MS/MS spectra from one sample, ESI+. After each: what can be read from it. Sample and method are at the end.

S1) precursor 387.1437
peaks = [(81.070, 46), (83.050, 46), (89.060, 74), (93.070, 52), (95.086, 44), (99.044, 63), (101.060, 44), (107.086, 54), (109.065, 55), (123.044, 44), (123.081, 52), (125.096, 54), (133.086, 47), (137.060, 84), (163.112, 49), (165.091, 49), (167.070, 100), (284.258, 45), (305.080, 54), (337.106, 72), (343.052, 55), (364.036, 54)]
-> Tentative composition C21H23O7+. Estimated probability 0.72. Elutes at 208 s.

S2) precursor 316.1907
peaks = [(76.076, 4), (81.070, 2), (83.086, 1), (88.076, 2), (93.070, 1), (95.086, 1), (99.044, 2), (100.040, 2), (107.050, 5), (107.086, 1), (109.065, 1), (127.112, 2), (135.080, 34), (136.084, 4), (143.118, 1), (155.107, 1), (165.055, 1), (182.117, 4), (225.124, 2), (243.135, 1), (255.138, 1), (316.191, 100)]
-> C19H26NO3+; most likely C19H25NO3 as [M+H]+. No structure assigned. Estimated probability 0.84. Elutes at 209 s.

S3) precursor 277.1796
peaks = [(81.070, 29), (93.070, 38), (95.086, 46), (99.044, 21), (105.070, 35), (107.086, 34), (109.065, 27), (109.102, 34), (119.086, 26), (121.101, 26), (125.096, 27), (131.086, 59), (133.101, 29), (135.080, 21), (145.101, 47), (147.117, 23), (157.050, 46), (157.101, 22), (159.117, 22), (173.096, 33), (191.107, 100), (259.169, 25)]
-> Ion formula C17H25O3+; adduct and structure open. Estimated probability 0.99. Elutes at 210 s.

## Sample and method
Source given for the study: environmental samples
Mass spectrometer: Q Exactive
Study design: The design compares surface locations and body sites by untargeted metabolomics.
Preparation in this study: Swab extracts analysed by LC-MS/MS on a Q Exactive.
This injection: area: back; material: car surface swab
Title: MS Human habitat Group 3
Accession: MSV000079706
